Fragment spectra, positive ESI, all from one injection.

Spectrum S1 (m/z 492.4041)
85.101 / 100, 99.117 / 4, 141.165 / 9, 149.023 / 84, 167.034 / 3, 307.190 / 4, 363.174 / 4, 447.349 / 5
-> C30H54NO4+; most likely C30H50O4 as [M+NH4]+. No structure assigned. Likely class: Benzene and substituted derivatives. (p = 0.94). It comes off at 6.4 min.
Candidates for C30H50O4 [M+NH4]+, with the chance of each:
  Diundecyl phthalate, CCCCCCCCCCCOC(=O)c1ccccc1C(=O)OCCCCCCCCCCC, p=0.04
  bis(9-methyldecyl) benzene-1,4-dicarboxylate, CC(C)CCCCCCCCOC(=O)c1ccc(C(=O)OCCCCCCCCC(C)C)cc1, p=0.03
  CCCCCCCCCCCCOC(=O)c1ccc(C(=O)OCCCCCCCCCC)cc1 (in silico), p=0.03
  not listed, p=0.90
Annotated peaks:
  m/z 85.101 C6H13+
  m/z 99.117 C7H15+
  m/z 149.023 C8H5O3+
  m/z 447.349 C28H47O4+

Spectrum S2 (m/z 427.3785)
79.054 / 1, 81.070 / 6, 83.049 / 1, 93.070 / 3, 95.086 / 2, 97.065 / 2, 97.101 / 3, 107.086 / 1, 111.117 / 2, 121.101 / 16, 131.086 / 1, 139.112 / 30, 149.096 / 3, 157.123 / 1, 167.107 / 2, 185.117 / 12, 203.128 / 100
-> C26H51O4+; most likely C26H50O4 as [M+H]+. No structure assigned. Likely class: Fatty Acyls. (p = 0.99). It comes off at 6.5 min.
Candidates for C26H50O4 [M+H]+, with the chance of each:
  bis (2ethylhexyl) sebacate, CCCCC(CC)COC(=O)CCCCCCCCC(=O)OCC(CC)CCCC, p=0.23
  Dioctyl sebacate, CCCCCCCCOC(=O)CCCCCCCCC(=O)OCCCCCCCC, p=0.09
  10-O-(2-ethylhexyl) 1-O-octyl decanedioate, CCCCCCCCOC(=O)CCCCCCCCC(=O)OCC(CC)CCCC, p=0.05
  bis(6-methylheptyl) decanedioate, CC(C)CCCCCOC(=O)CCCCCCCCC(=O)OCCCCCC(C)C, p=0.04
  not listed, p=0.59
Annotated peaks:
  m/z 81.070 C6H9+
  m/z 121.101 C9H13+
  m/z 139.112 C9H15O+
  m/z 185.117 C10H17O3+
  m/z 203.128 C10H19O4+

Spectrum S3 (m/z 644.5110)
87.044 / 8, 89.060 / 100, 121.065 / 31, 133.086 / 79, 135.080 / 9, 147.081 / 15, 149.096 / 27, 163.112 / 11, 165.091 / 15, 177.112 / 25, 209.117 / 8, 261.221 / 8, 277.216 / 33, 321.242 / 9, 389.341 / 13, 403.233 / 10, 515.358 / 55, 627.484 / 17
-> C36H70NO8+; most likely C36H66O8 as [M+NH4]+. No structure assigned. Likely class: Benzene and substituted derivatives. (p = 0.99). It comes off at 6.0 min.
Candidates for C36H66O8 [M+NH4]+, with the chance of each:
  CC(C)(C)CC(C)(C)c1ccc(OCCOCCOCCOCCOCCOCCOCCO)c(C(C)(C)CC(C)(C)C)c1 (in silico), p=0.08
  CCCCCCCCOCCOCCOCCOCCOCCOCCOCCOc1ccc(CCCCCCCC)cc1, p=0.04
  CCCCCCCCOCCOCCOCCOCCOCCOCCOCCOc1ccc(C(C)(C)CC(C)(C)C)cc1 (in silico), p=0.03
  not listed, p=0.85
Annotated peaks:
  m/z 87.044 C4H7O2+
  m/z 121.065 C8H9O+
  m/z 135.080 C9H11O+
  m/z 147.081 C10H11O+
  m/z 149.096 C10H13O+
  m/z 163.112 C11H15O+
  m/z 165.091 C10H13O2+
  m/z 209.117 C12H17O3+
  m/z 261.221 C18H29O+
  m/z 277.216 C18H29O2+
  m/z 321.242 C20H33O3+
  m/z 403.233 C20H35O8+
  m/z 515.358 C28H51O8+
  m/z 627.484 C36H67O8+

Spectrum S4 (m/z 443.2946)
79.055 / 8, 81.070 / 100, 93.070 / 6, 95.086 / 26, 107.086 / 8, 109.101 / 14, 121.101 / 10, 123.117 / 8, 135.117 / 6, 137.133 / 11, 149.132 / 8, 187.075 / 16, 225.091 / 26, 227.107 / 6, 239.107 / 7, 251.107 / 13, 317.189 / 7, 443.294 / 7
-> Composition C31H39O2+; not identified further. Likely class: Prenol lipids. (p = 0.95). It comes off at 5.9 min.
Annotated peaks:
  m/z 79.055 C6H7+
  m/z 81.070 C6H9+
  m/z 93.070 C7H9+
  m/z 95.086 C7H11+
  m/z 107.086 C8H11+
  m/z 109.101 C8H13+
  m/z 121.101 C9H13+
  m/z 123.117 C9H15+
  m/z 135.117 C10H15+
  m/z 137.133 C10H17+
  m/z 149.132 C11H17+
  m/z 187.075 C12H11O2+
  m/z 225.091 C15H13O2+
  m/z 227.107 C15H15O2+
  m/z 239.107 C16H15O2+
  m/z 251.107 C17H15O2+
  m/z 317.189 C23H25O+
  m/z 443.294 C31H39O2+ (precursor)

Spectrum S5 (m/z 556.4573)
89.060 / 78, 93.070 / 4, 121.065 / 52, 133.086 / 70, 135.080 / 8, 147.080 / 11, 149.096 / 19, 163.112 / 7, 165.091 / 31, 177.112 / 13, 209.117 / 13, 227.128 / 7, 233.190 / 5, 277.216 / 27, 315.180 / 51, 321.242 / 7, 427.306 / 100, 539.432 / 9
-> C32H62NO6+; most likely C32H58O6 as [M+NH4]+. No structure assigned. (p = 0.99). It comes off at 6.0 min.
Candidates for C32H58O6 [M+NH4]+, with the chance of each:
  CC(C)(C)CC(C)(C)c1ccc(OCCOCCOCCOCCOCCO)c(C(C)(C)CC(C)(C)C)c1 (in silico), p=0.06
  CCCCCCCCOCCOCCOCCOCCOCCOc1ccc(C(C)(C)CC(C)(C)C)cc1 (in silico), p=0.05
  not listed, p=0.89
Annotated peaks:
  m/z 93.070 C7H9+
  m/z 121.065 C8H9O+
  m/z 135.080 C9H11O+
  m/z 147.080 C10H11O+
  m/z 149.096 C10H13O+
  m/z 163.112 C11H15O+
  m/z 165.091 C10H13O2+
  m/z 209.117 C12H17O3+
  m/z 227.128 C12H19O4+
  m/z 233.190 C16H25O+
  m/z 277.216 C18H29O2+
  m/z 315.180 C16H27O6+
  m/z 427.306 C24H43O6+
  m/z 539.432 C32H59O6+

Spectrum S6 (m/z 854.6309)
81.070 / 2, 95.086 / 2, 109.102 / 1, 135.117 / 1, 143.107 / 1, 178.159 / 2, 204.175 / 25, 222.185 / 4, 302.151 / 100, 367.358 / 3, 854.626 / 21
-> Unknown. It comes off at 6.4 min.

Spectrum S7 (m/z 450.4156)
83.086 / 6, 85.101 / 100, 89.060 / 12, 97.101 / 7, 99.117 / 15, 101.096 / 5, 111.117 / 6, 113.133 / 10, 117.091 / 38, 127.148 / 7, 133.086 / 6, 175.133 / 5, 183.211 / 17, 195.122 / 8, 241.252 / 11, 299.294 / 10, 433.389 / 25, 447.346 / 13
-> C25H56NO5+; most likely C25H52O5 as [M+NH4]+. No structure assigned. (p = 0.96). It comes off at 6.1 min.
Candidates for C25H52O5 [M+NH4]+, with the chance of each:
  CCCCCCCCCCCCCOCC(C)OCC(C)OCC(C)OCC(C)O (in silico), p=0.17
  CC(C)CCCCCCCCCCOCC(C)OCC(C)OCC(C)OCC(C)O (in silico), p=0.03
  not listed, p=0.80
Annotated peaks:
  m/z 83.086 C6H11+
  m/z 85.101 C6H13+
  m/z 97.101 C7H13+
  m/z 99.117 C7H15+
  m/z 101.096 C6H13O+
  m/z 111.117 C8H15+
  m/z 113.133 C8H17+
  m/z 117.091 C6H13O2+
  m/z 127.148 C9H19+
  m/z 175.133 C9H19O3+
  m/z 183.211 C13H27+
  m/z 195.122 C8H19O5+
  m/z 241.252 C16H33O+
  m/z 433.389 C25H53O5+

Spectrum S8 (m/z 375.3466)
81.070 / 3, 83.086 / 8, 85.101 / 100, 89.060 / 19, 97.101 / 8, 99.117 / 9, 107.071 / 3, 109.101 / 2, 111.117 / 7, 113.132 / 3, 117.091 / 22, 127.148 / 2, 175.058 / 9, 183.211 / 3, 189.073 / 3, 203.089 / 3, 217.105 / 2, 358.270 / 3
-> C22H47O4+; most likely C22H46O4 as [M+H]+. No structure assigned. Likely class: Organooxygen compounds. (p = 0.98). It comes off at 6.0 min.
Candidates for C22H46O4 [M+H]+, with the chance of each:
  2-[2-(2-hexadecoxyethoxy)ethoxy]ethanol, CCCCCCCCCCCCCCCCOCCOCCOCCO, p=0.18
  CCCCCCCCCCCCCOCC(C)OCC(C)OCC(C)O (in silico), p=0.13
  1-(2-hexyldecoxy)-3-(2-hydroxypropoxy)propan-2-ol, CCCCCCCCC(CCCCCC)COCC(O)COCC(C)O, p=0.03
  not listed, p=0.66
Annotated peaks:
  m/z 83.086 C6H11+
  m/z 85.101 C6H13+
  m/z 97.101 C7H13+
  m/z 99.117 C7H15+
  m/z 111.117 C8H15+
  m/z 117.091 C6H13O2+

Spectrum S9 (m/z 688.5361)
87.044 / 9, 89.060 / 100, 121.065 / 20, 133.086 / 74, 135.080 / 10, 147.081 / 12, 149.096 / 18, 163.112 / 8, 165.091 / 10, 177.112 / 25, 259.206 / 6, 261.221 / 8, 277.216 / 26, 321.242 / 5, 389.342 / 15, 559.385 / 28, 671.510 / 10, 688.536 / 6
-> Composition C38H74NO9+; not identified further. (p = 0.94). It comes off at 6.0 min.
Annotated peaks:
  m/z 87.044 C4H7O2+
  m/z 121.065 C8H9O+
  m/z 135.080 C9H11O+
  m/z 147.081 C10H11O+
  m/z 149.096 C10H13O+
  m/z 163.112 C11H15O+
  m/z 165.091 C10H13O2+
  m/z 259.206 C18H27O+
  m/z 261.221 C18H29O+
  m/z 277.216 C18H29O2+
  m/z 321.242 C20H33O3+
  m/z 559.385 C30H55O9+
  m/z 671.510 C38H71O9+
  m/z 688.536 C38H74NO9+ (precursor)

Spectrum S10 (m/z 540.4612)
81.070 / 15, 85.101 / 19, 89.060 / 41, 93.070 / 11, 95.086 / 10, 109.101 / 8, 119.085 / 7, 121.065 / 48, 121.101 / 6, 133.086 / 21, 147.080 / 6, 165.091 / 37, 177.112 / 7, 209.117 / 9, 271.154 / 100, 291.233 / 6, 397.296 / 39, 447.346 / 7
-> C32H62NO5+; most likely C32H58O5 as [M+NH4]+. No structure assigned. (p = 0.97). It comes off at 6.3 min.
Annotated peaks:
  m/z 81.070 C6H9+
  m/z 85.101 C6H13+
  m/z 93.070 C7H9+
  m/z 95.086 C7H11+
  m/z 109.101 C8H13+
  m/z 119.085 C9H11+
  m/z 121.065 C8H9O+
  m/z 121.101 C9H13+
  m/z 147.080 C10H11O+
  m/z 165.091 C10H13O2+
  m/z 209.117 C12H17O3+
  m/z 271.154 C14H23O5+
  m/z 291.233 C19H31O2+
  m/z 397.296 C23H41O5+

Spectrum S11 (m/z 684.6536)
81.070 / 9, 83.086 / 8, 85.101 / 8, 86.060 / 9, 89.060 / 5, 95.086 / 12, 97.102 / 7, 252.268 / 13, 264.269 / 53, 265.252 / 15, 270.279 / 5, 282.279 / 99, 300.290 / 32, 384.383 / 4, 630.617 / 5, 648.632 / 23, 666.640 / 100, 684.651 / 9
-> C42H86NO5+; most likely C42H85NO5 as [M+H]+. No structure assigned. (p = 0.98). It comes off at 6.3 min.
Annotated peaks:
  m/z 81.070 C6H9+
  m/z 83.086 C6H11+
  m/z 85.101 C6H13+
  m/z 86.060 C4H8NO+
  m/z 95.086 C7H11+
  m/z 97.102 C7H13+
  m/z 252.268 C17H34N+
  m/z 264.269 C18H34N+
  m/z 265.252 C18H33O+
  m/z 270.279 C17H36NO+
  m/z 282.279 C18H36NO+
  m/z 300.290 C18H38NO2+
  m/z 384.383 C24H50NO2+
  m/z 630.617 C42H80NO2+
  m/z 648.632 C42H82NO3+
  m/z 666.640 C42H84NO4+
  m/z 684.651 C42H86NO5+ (precursor)

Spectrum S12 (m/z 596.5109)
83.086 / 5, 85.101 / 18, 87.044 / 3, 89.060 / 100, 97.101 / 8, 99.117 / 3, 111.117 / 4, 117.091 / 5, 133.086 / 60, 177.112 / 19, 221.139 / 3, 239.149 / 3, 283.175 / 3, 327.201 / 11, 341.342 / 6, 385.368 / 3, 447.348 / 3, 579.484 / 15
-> C32H70NO8+; most likely C32H66O8 as [M+NH4]+. No structure assigned. Likely class: Organooxygen compounds. (p = 0.96). It comes off at 6.3 min.
Candidates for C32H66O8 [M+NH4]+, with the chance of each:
  CCCCCCCCCCCCCCCCCCOCCOCCOCCOCCOCCOCCOCCO, p=0.51
  not listed, p=0.49
Annotated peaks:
  m/z 83.086 C6H11+
  m/z 85.101 C6H13+
  m/z 97.101 C7H13+
  m/z 111.117 C8H15+
  m/z 117.091 C6H13O2+
  m/z 327.201 C14H31O8+
  m/z 579.484 C32H67O8+

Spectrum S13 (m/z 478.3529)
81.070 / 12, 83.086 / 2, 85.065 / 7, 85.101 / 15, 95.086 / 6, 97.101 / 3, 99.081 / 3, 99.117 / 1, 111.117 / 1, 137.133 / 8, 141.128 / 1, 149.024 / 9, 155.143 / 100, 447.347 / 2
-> Composition C28H48NO5+; not identified further. (p = 0.95). It comes off at 5.9 min.
Annotated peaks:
  m/z 81.070 C6H9+
  m/z 85.065 C5H9O+
  m/z 85.101 C6H13+
  m/z 95.086 C7H11+
  m/z 137.133 C10H17+
  m/z 149.024 C8H5O3+
  m/z 155.143 C10H19O+

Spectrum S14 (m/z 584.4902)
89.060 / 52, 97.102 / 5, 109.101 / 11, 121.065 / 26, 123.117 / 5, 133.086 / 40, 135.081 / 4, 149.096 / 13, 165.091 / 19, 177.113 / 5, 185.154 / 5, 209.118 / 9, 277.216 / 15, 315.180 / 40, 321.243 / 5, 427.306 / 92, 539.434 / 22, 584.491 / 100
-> C34H66NO6+; most likely C34H62O6 as [M+NH4]+. No structure assigned. (p = 0.94). It comes off at 6.0 min.
Annotated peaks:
  m/z 97.102 C7H13+
  m/z 109.101 C8H13+
  m/z 121.065 C8H9O+
  m/z 123.117 C9H15+
  m/z 135.081 C9H11O+
  m/z 149.096 C10H13O+
  m/z 165.091 C10H13O2+
  m/z 185.154 C11H21O2+
  m/z 209.118 C12H17O3+
  m/z 277.216 C18H29O2+
  m/z 315.180 C16H27O6+
  m/z 321.243 C20H33O3+
  m/z 427.306 C24H43O6+
  m/z 539.434 C32H59O6+
  m/z 584.491 C34H66NO6+ (precursor)

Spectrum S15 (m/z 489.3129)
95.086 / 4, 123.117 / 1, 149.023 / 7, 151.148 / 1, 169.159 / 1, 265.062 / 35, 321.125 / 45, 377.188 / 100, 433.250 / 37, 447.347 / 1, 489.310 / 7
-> C29H46O4P+; most likely C29H45O4P as [M+H]+. No structure assigned. (p = 0.94). It comes off at 6.1 min.
Candidates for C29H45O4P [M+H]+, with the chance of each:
  bis(2,4-ditert-butylphenyl) methyl phosphate, COP(=O)(Oc1ccc(C(C)(C)C)cc1C(C)(C)C)Oc1ccc(C(C)(C)C)cc1C(C)(C)C, p=0.30
  Cc1cc(C(C)(C)C)c(OP(=O)(O)Oc2ccc(C(C)(C)C)cc2C(C)(C)C)c(C(C)(C)C)c1 (in silico), p=0.08
  not listed, p=0.62
Annotated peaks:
  m/z 265.062 C13H14O4P+
  m/z 321.125 C17H22O4P+
  m/z 377.188 C21H30O4P+
  m/z 433.250 C25H38O4P+
  m/z 489.310 C29H46O4P+ (precursor)

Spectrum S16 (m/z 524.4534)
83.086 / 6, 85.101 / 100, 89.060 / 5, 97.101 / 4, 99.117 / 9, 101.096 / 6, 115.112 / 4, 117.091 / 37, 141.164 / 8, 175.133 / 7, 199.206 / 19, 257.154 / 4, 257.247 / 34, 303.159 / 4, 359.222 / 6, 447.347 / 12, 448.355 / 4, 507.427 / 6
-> C28H62NO7+; most likely C28H58O7 as [M+NH4]+. No structure assigned. Likely class: Organooxygen compounds. (p = 0.95). It comes off at 5.9 min.
Candidates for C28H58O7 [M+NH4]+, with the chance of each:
  CCCCCCCCCCOCC(C)OCC(C)OCC(C)OCC(C)OCC(C)OCC(C)O (in silico), p=0.11
  CCCCCCCCCCCCCCCCOCCOCCOCCOCCOCCOCCO, p=0.05
  CCCCCCCCCCCCCOCC(C)OCC(C)OCC(C)OCCOCCOCCO, p=0.04
  not listed, p=0.80
Annotated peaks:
  m/z 83.086 C6H11+
  m/z 85.101 C6H13+
  m/z 99.117 C7H15+
  m/z 101.096 C6H13O+
  m/z 117.091 C6H13O2+
  m/z 141.164 C10H21+
  m/z 175.133 C9H19O3+
  m/z 199.206 C13H27O+
  m/z 257.247 C16H33O2+
  m/z 507.427 C28H59O7+

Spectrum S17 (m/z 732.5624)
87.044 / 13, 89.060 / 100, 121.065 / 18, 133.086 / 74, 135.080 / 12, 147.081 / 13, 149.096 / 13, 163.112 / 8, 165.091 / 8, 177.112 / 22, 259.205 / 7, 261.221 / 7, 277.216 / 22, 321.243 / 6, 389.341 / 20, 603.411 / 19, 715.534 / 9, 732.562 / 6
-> Composition C40H78NO10+; not identified further. (p = 0.97). It comes off at 6.0 min.
Annotated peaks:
  m/z 87.044 C4H7O2+
  m/z 121.065 C8H9O+
  m/z 135.080 C9H11O+
  m/z 147.081 C10H11O+
  m/z 149.096 C10H13O+
  m/z 163.112 C11H15O+
  m/z 165.091 C10H13O2+
  m/z 259.205 C18H27O+
  m/z 261.221 C18H29O+
  m/z 277.216 C18H29O2+
  m/z 321.243 C20H33O3+
  m/z 389.341 C26H45O2+
  m/z 603.411 C32H59O10+
  m/z 715.534 C40H75O10+
  m/z 732.562 C40H78NO10+ (precursor)

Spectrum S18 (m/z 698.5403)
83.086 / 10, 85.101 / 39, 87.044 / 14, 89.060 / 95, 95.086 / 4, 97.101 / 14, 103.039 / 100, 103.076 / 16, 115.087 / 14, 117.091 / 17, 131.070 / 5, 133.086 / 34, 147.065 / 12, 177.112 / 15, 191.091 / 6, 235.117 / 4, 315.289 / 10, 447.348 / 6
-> C36H76NO11+; most likely C36H72O11 as [M+NH4]+. No structure assigned. Likely class: Carboxylic acids and derivatives. (p = 0.98). It comes off at 6.2 min.
Candidates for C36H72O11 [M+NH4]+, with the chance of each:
  CCCCCCCCCCCCCCCCCCOCCOCCOCCOCCOCCOCCOCCOCCOCC(=O)O, p=0.49
  not listed, p=0.51
Annotated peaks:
  m/z 83.086 C6H11+
  m/z 85.101 C6H13+
  m/z 87.044 C4H7O2+
  m/z 89.060 C4H9O2+
  m/z 95.086 C7H11+
  m/z 97.101 C7H13+
  m/z 103.039 C4H7O3+
  m/z 103.076 C5H11O2+
  m/z 117.091 C6H13O2+
  m/z 131.070 C6H11O3+
  m/z 133.086 C6H13O3+
  m/z 147.065 C6H11O4+
  m/z 177.112 C8H17O4+
  m/z 191.091 C8H15O5+
  m/z 235.117 C10H19O6+
  m/z 315.289 C19H39O3+

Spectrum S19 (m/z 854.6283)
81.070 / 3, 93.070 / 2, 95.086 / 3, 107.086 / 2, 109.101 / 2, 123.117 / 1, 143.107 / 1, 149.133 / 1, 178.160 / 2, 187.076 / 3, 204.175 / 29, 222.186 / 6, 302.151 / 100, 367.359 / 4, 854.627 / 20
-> No confident match or formula. It comes off at 6.3 min.

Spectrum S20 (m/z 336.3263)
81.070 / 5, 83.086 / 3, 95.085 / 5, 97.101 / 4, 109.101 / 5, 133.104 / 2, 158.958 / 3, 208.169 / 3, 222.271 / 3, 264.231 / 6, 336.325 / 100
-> Composition C22H42NO+; not identified further. (p = 0.96). It comes off at 6.3 min.
Candidates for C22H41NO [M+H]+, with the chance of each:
  CCCCCCCCCCCCCCCNC(=O)C1CC=CCC1 (in silico), p=0.08
  not listed, p=0.92
Annotated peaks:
  m/z 81.070 C6H9+
  m/z 83.086 C6H11+
  m/z 95.085 C7H11+
  m/z 97.101 C7H13+
  m/z 109.101 C8H13+
  m/z 208.169 C13H22NO+
  m/z 264.231 C17H30NO+
  m/z 336.325 C22H42NO+ (precursor)

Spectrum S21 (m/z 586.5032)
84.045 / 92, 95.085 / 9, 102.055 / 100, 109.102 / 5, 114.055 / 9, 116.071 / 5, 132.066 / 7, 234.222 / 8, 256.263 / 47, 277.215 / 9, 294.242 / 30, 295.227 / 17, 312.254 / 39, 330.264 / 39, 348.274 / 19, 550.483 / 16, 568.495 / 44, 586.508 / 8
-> Tentative composition C34H68NO6+. (p = 0.68). It comes off at 6.4 min.
Annotated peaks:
  m/z 84.045 C4H6NO+
  m/z 95.085 C7H11+
  m/z 102.055 C4H8NO2+
  m/z 109.102 C8H13+
  m/z 114.055 C5H8NO2+
  m/z 116.071 C5H10NO2+
  m/z 132.066 C5H10NO3+
  m/z 234.222 C16H28N+
  m/z 256.263 C16H34NO+
  m/z 277.215 C18H29O2+
  m/z 294.242 C18H32NO2+
  m/z 295.227 C18H31O3+
  m/z 312.254 C18H34NO3+
  m/z 330.264 C18H36NO4+
  m/z 348.274 C18H38NO5+
  m/z 550.483 C34H64NO4+
  m/z 568.495 C34H66NO5+
  m/z 586.508 C34H68NO6+ (precursor)

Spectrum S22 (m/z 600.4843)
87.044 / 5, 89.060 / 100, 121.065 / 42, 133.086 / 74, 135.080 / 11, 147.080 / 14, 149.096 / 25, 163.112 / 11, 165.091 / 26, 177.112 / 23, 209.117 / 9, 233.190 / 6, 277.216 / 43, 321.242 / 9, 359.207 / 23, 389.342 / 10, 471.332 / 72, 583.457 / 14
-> C34H66NO7+; most likely C34H62O7 as [M+NH4]+. No structure assigned. Likely class: Benzene and substituted derivatives. (p = 0.99). It comes off at 6.0 min.
Candidates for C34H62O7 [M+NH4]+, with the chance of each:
  CC(C)(C)CC(C)(C)c1ccc(OCCOCCOCCOCCOCCOCCO)c(C(C)(C)CC(C)(C)C)c1 (in silico), p=0.06
  CCCCCCCCOCCOCCOCCOCCOCCOCCOc1ccc(C(C)(C)CC(C)(C)C)cc1 (in silico), p=0.05
  not listed, p=0.89
Annotated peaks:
  m/z 87.044 C4H7O2+
  m/z 121.065 C8H9O+
  m/z 135.080 C9H11O+
  m/z 147.080 C10H11O+
  m/z 149.096 C10H13O+
  m/z 163.112 C11H15O+
  m/z 165.091 C10H13O2+
  m/z 209.117 C12H17O3+
  m/z 233.190 C16H25O+
  m/z 277.216 C18H29O2+
  m/z 321.242 C20H33O3+
  m/z 359.207 C18H31O7+
  m/z 471.332 C26H47O7+
  m/z 583.457 C34H63O7+

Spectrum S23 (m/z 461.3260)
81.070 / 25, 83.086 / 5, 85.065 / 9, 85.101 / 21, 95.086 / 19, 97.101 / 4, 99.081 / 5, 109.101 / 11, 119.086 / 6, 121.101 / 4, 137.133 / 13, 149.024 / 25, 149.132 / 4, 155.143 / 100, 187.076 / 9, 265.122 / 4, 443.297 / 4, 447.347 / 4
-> Composition C28H45O5+; not identified further. This ion alone may not settle the call. (p = 0.93). It comes off at 5.9 min.
Annotated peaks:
  m/z 81.070 C6H9+
  m/z 83.086 C6H11+
  m/z 85.065 C5H9O+
  m/z 85.101 C6H13+
  m/z 95.086 C7H11+
  m/z 99.081 C6H11O+
  m/z 109.101 C8H13+
  m/z 119.086 C9H11+
  m/z 121.101 C9H13+
  m/z 137.133 C10H17+
  m/z 149.024 C8H5O3+
  m/z 149.132 C11H17+
  m/z 155.143 C10H19O+
  m/z 187.076 C12H11O2+

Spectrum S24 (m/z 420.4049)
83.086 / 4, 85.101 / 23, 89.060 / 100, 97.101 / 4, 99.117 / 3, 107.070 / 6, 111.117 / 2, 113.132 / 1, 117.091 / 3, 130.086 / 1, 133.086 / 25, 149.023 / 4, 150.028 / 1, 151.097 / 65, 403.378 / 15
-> C24H54NO4+; most likely C24H50O4 as [M+NH4]+. No structure assigned. Likely class: Organooxygen compounds. (p = 0.97). It comes off at 6.3 min.
Candidates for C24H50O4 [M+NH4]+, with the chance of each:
  2-[2-(2-octadecoxyethoxy)ethoxy]ethanol, CCCCCCCCCCCCCCCCCCOCCOCCOCCO, p=0.46
  CC(C)CCCCCCCCCCCCCCCOCCOCCOCCO (in silico), p=0.06
  not listed, p=0.48
Annotated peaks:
  m/z 85.101 C6H13+
  m/z 97.101 C7H13+
  m/z 107.070 C4H11O3+
  m/z 151.097 C6H15O4+
  m/z 403.378 C24H51O4+

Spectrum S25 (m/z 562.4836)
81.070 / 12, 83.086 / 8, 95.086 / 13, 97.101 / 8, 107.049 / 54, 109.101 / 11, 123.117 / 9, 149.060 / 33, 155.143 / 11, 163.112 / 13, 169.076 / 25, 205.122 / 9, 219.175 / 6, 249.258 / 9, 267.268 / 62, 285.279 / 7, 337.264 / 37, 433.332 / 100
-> C35H64NO4+; most likely C35H60O4 as [M+NH4]+. No structure assigned. (p = 0.99). It comes off at 6.4 min.
Candidates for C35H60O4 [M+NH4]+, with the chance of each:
  3-(3,5-ditert-butyl-4-hydroxyphenyl)propanoyl octadecanoate, CCCCCCCCCCCCCCCCCC(=O)OC(=O)CCc1cc(C(C)(C)C)c(O)c(C(C)(C)C)c1, p=0.10
  not listed, p=0.90
Annotated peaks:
  m/z 81.070 C6H9+
  m/z 83.086 C6H11+
  m/z 95.086 C7H11+
  m/z 97.101 C7H13+
  m/z 107.049 C7H7O+
  m/z 109.101 C8H13+
  m/z 123.117 C9H15+
  m/z 149.060 C9H9O2+
  m/z 155.143 C10H19O+
  m/z 163.112 C11H15O+
  m/z 205.122 C13H17O2+
  m/z 219.175 C15H23O+
  m/z 249.258 C18H33+
  m/z 267.268 C18H35O+
  m/z 285.279 C18H37O2+
  m/z 433.332 C27H45O4+

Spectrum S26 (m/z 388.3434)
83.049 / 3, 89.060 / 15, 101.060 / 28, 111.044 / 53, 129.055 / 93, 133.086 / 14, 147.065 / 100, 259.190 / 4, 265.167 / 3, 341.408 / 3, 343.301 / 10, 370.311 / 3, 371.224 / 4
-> Best structure, with high confidence: Di(2-ethylhexyl) adipate, CCCCC(CC)COC(=O)CCCCC(=O)OCC(CC)CCCC (C22H42O4, [M+NH4]+). Likely class: Fatty Acyls. (p = 0.91). It comes off at 6.0 min.
Candidates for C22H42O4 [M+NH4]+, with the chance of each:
  Di(2-ethylhexyl) adipate, CCCCC(CC)COC(=O)CCCCC(=O)OCC(CC)CCCC, p=0.91
  not listed, p=0.09
Annotated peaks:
  m/z 101.060 C5H9O2+
  m/z 111.044 C6H7O2+
  m/z 129.055 C6H9O3+
  m/z 147.065 C6H11O4+

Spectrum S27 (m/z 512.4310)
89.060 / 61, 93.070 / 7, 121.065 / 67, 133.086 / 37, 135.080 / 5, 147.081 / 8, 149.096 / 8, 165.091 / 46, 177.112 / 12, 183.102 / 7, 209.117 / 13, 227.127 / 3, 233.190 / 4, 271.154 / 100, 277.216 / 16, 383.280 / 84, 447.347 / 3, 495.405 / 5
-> C30H58NO5+; most likely C30H54O5 as [M+NH4]+. No structure assigned. Likely class: Benzene and substituted derivatives. (p = 0.96). It comes off at 6.0 min.
Candidates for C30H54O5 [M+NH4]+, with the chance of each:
  CCCCCCCCOCCOCCOCCOCCOc1ccc(C(C)(C)CC(C)(C)C)cc1 (in silico), p=0.13
  not listed, p=0.87
Annotated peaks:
  m/z 93.070 C7H9+
  m/z 121.065 C8H9O+
  m/z 135.080 C9H11O+
  m/z 147.081 C10H11O+
  m/z 149.096 C10H13O+
  m/z 165.091 C10H13O2+
  m/z 183.102 C10H15O3+
  m/z 209.117 C12H17O3+
  m/z 271.154 C14H23O5+
  m/z 277.216 C18H29O2+
  m/z 383.280 C22H39O5+
  m/z 495.405 C30H55O5+

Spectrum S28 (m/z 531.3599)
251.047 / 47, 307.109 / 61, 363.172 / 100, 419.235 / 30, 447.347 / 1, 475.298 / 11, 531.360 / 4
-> C32H52O4P+; most likely C32H51O4P as [M+H]+. No structure assigned. Likely class: Organic phosphoric acids and derivatives. (p = 0.97). It comes off at 6.4 min.
Candidates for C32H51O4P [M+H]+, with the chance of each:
  CCCCOP(=O)(Oc1ccc(C(C)(C)C)cc1C(C)(C)C)Oc1ccc(C(C)(C)C)cc1C(C)(C)C (in silico), p=0.16
  not listed, p=0.84
Annotated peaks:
  m/z 251.047 C12H12O4P+
  m/z 307.109 C16H20O4P+
  m/z 363.172 C20H28O4P+
  m/z 419.235 C24H36O4P+
  m/z 475.298 C28H44O4P+
  m/z 531.360 C32H52O4P+ (precursor)

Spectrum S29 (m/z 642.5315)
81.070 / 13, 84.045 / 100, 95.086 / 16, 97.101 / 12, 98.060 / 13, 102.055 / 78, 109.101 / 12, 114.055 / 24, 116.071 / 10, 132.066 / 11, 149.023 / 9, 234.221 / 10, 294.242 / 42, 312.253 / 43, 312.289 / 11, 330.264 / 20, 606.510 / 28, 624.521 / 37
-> Composition C37H72NO7+; not identified further. (p = 0.98). It comes off at 6.5 min.
Annotated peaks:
  m/z 81.070 C6H9+
  m/z 84.045 C4H6NO+
  m/z 95.086 C7H11+
  m/z 97.101 C7H13+
  m/z 98.060 C5H8NO+
  m/z 102.055 C4H8NO2+
  m/z 109.101 C8H13+
  m/z 114.055 C5H8NO2+
  m/z 116.071 C5H10NO2+
  m/z 132.066 C5H10NO3+
  m/z 149.023 C8H5O3+
  m/z 234.221 C16H28N+
  m/z 294.242 C18H32NO2+
  m/z 312.253 C18H34NO3+
  m/z 312.289 C19H38NO2+
  m/z 330.264 C18H36NO4+
  m/z 606.510 C37H68NO5+
  m/z 624.521 C37H70NO6+

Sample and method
Species: Amycolatopsis
MS platform: Q-Exactive
Preparation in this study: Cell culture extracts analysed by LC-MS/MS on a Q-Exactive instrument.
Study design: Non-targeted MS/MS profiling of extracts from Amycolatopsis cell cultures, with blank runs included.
Run details: method: Q-Exactive LC-MS/MS; material: cell culture extract
Data set: Amycolatopsis Extracts
Accession: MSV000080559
